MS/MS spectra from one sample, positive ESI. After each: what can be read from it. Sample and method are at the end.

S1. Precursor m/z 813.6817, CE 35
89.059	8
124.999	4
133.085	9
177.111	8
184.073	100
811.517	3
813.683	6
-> Lipid SM 42:2;O2 (C47H93N2O6P, [M+H]+); chains and positions are not fixed. RT 185 s.
Assigned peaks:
- 813.683: C47H94N2O6P+ precursor
- 184.073: C5H15NO4P+
- 124.999: C2H6O4P+

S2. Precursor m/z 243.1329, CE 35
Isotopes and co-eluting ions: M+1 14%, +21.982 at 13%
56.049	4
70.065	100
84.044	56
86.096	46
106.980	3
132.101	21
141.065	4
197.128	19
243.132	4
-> The ion is C11H19N2O4+. Likely class: Carboxylic acids and derivatives. RT 185 s.
Assigned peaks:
- 243.132: C11H19N2O4+ precursor
- 197.128: C10H17N2O2+
- 132.101: C6H14NO2+
- 86.096: C5H12N+
- 84.044: C4H6NO+
- 70.065: C4H8N+
- 56.049: C3H6N+

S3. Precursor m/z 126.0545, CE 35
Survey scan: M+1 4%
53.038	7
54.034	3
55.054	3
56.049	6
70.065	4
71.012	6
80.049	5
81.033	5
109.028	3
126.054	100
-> The ion is C6H8NO2+. Possibly formed in the source. RT 186 s.
Assigned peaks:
- 126.054: C6H8NO2+ precursor
- 109.028: C6H5O2+
- 81.033: C5H5O+
- 80.049: C5H6N+
- 71.012: C3H3O2+
- 70.065: C4H8N+
- 56.049: C3H6N+
- 55.054: C4H7+
- 54.034: C3H4N+
- 53.038: C4H5+

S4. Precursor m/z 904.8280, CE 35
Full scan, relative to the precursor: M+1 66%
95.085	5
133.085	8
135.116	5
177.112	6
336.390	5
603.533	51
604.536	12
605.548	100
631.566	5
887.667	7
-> triacylglycerol; TG 54:2; C57H106O6; [M+NH4]+. RT 188 s.
Assigned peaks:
- 631.566: C41H75O4+
- 605.548: C39H73O4+
- 603.533: C39H71O4+
- 135.116: C10H15+
- 95.085: C7H11+

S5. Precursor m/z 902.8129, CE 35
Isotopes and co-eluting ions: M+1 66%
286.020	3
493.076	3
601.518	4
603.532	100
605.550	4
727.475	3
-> Level 3: TG 54:3 | C57H104O6 | [M+NH4]+. RT 188 s.
Assigned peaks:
- 603.532: C39H71O4+
- 601.518: C39H69O4+

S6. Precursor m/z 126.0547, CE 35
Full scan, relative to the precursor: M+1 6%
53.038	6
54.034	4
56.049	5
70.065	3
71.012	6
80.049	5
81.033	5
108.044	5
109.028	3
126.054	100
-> The ion is C6H8NO2+. Possibly formed in the source. RT 189 s.
Assigned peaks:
- 126.054: C6H8NO2+ precursor
- 109.028: C6H5O2+
- 108.044: C6H6NO+
- 81.033: C5H5O+
- 80.049: C5H6N+
- 71.012: C3H3O2+
- 70.065: C4H8N+
- 56.049: C3H6N+
- 54.034: C3H4N+
- 53.038: C4H5+

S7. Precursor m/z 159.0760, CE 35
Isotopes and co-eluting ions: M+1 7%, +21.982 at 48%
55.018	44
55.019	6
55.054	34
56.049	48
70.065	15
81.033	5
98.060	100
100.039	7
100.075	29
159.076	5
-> The ion is C6H11N2O3+. RT 192 s.
Structure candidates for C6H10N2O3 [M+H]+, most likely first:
- (5-oxopyrrolidin-2-yl)methylcarbamic acid, O=C(O)NCC1CCC(=O)N1, p=0.08
- 3-(2-oxo-1,3-oxazolidin-5-yl)propanamide, NC(=O)CCC1CNC(=O)O1, p=0.05
- (6-oxopiperidin-3-yl)carbamic acid, O=C(O)NC1CCC(=O)NC1, p=0.03
- none of these, p=0.84
Assigned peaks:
- 159.076: C6H11N2O3+ precursor
- 100.075: C5H10NO+
- 100.039: C4H6NO2+
- 98.060: C5H8NO+
- 81.033: C5H5O+
- 70.065: C4H8N+
- 56.049: C3H6N+
- 55.054: C4H7+
- 55.018: C3H3O+

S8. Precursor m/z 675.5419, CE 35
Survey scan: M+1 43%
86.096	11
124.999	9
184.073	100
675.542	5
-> Lipid: SM 32:1;O2 (C37H75N2O6P, [M+H]+). RT 192 s.
Assigned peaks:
- 675.542: C37H76N2O6P+ precursor
- 184.073: C5H15NO4P+
- 124.999: C2H6O4P+
- 86.096: C5H12N+

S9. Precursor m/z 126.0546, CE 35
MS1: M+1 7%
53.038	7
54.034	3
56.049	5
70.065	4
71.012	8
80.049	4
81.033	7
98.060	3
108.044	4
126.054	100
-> The ion is C6H8NO2+. RT 192 s.
Assigned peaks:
- 126.054: C6H8NO2+ precursor
- 108.044: C6H6NO+
- 98.060: C5H8NO+
- 81.033: C5H5O+
- 80.049: C5H6N+
- 71.012: C3H3O2+
- 70.065: C4H8N+
- 56.049: C3H6N+
- 54.034: C3H4N+
- 53.038: C4H5+

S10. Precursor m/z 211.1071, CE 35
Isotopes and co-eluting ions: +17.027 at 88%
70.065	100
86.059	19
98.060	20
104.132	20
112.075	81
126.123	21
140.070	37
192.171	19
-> The ion is C10H15N2O3+. Likely class: Carboxylic acids and derivatives. RT 194 s.
Structure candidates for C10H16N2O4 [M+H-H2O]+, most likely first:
- CC(=O)N1CCCC1C(=O)NC(C)C(=O)O (in silico), p=0.15
- none of these, p=0.85
Assigned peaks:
- 140.070: C7H10NO2+
- 112.075: C6H10NO+
- 98.060: C5H8NO+
- 86.059: C4H8NO+
- 70.065: C4H8N+

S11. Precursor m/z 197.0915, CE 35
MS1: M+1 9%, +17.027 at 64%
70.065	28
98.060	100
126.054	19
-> The ion is C9H13N2O3+. RT 195 s.
Structure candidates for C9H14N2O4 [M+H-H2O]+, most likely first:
- 2-[[2-(2-oxopyrrolidin-1-yl)acetyl]amino]propanoic acid, CC(NC(=O)CN1CCCC1=O)C(=O)O, p=0.23
- none of these, p=0.77
Assigned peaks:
- 126.054: C6H8NO2+
- 98.060: C5H8NO+
- 70.065: C4H8N+

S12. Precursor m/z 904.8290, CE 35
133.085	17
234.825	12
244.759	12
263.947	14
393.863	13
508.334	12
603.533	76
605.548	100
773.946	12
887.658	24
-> Tentative composition C57H110NO6+. RT 195 s.
Assigned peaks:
- 605.548: C39H73O4+
- 603.533: C39H71O4+

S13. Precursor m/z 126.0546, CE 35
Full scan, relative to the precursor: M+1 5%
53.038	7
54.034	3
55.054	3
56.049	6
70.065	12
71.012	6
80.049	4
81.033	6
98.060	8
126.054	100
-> The ion is C6H8NO2+. RT 195 s.
Assigned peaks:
- 126.054: C6H8NO2+ precursor
- 98.060: C5H8NO+
- 81.033: C5H5O+
- 80.049: C5H6N+
- 71.012: C3H3O2+
- 70.065: C4H8N+
- 56.049: C3H6N+
- 55.054: C4H7+
- 54.034: C3H4N+
- 53.038: C4H5+

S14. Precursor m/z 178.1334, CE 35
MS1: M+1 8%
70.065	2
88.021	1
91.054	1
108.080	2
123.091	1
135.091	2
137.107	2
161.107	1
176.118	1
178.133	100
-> The ion is C10H16N3+. RT 196 s.
Assigned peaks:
- 178.133: C10H16N3+ precursor
- 161.107: C10H13N2+
- 137.107: C8H13N2+
- 135.091: C8H11N2+
- 123.091: C7H11N2+
- 108.080: C7H10N+
- 91.054: C7H7+
- 70.065: C4H8N+

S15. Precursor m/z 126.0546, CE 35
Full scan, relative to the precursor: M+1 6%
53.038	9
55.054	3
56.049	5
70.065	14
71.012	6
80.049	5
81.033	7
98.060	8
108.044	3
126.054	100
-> The ion is C6H8NO2+. RT 198 s.
Assigned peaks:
- 126.054: C6H8NO2+ precursor
- 108.044: C6H6NO+
- 98.060: C5H8NO+
- 81.033: C5H5O+
- 80.049: C5H6N+
- 71.012: C3H3O2+
- 70.065: C4H8N+
- 56.049: C3H6N+
- 55.054: C4H7+
- 53.038: C4H5+

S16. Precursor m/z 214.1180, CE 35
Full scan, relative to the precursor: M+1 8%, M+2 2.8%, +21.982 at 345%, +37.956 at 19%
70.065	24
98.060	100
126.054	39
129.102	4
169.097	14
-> C9H16N3O3+; most likely C9H15N3O3 as [M+H]+. No structure assigned. Likely class: Carboxylic acids and derivatives. RT 199 s.
Structure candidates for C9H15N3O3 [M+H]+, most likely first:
- CC(NC(=O)C1CCCN1C=O)C(N)=O (in silico), p=0.13
- 2-[[2-(2-oxopyrrolidin-1-yl)acetyl]amino]propanamide, CC(NC(=O)CN1CCCC1=O)C(N)=O, p=0.08
- none of these, p=0.79
Assigned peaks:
- 169.097: C8H13N2O2+
- 126.054: C6H8NO2+
- 98.060: C5H8NO+
- 70.065: C4H8N+

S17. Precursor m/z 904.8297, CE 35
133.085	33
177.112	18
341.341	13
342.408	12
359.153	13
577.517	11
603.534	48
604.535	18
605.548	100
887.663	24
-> Tentative composition C57H110NO6+. RT 201 s.
Assigned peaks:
- 605.548: C39H73O4+
- 603.534: C39H71O4+
- 577.517: C37H69O4+
- 341.341: C22H45O2+

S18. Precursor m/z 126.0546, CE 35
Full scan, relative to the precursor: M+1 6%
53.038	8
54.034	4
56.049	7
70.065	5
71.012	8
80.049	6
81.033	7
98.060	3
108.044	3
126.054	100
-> The ion is C6H8NO2+. RT 201 s.
Assigned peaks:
- 126.054: C6H8NO2+ precursor
- 108.044: C6H6NO+
- 98.060: C5H8NO+
- 81.033: C5H5O+
- 80.049: C5H6N+
- 71.012: C3H3O2+
- 70.065: C4H8N+
- 56.049: C3H6N+
- 54.034: C3H4N+
- 53.038: C4H5+

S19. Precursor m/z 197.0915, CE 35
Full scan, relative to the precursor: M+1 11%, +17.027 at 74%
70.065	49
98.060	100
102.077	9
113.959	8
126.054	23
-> The ion is C9H13N2O3+. RT 202 s.
Structure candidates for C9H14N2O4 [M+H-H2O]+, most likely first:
- 2-[[2-(2-oxopyrrolidin-1-yl)acetyl]amino]propanoic acid, CC(NC(=O)CN1CCCC1=O)C(=O)O, p=0.23
- none of these, p=0.77
Assigned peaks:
- 126.054: C6H8NO2+
- 98.060: C5H8NO+
- 70.065: C4H8N+

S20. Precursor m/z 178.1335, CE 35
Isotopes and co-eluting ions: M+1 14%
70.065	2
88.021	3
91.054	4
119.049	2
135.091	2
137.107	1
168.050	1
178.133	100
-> The ion is C10H16N3+. RT 202 s.
Assigned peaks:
- 178.133: C10H16N3+ precursor
- 137.107: C8H13N2+
- 135.091: C8H11N2+
- 91.054: C7H7+
- 70.065: C4H8N+

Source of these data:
Organism or sample type: Homo sapiens
Acquired on: Obitrap ID-X Tribrid
Time: 2-10 days (fresh, pre-placement)
Method: HILIC, positive ESI, metabolomics
Decomposition stage: Fresh
Clinical group: deceased body donor
Material: tibial bone
Project: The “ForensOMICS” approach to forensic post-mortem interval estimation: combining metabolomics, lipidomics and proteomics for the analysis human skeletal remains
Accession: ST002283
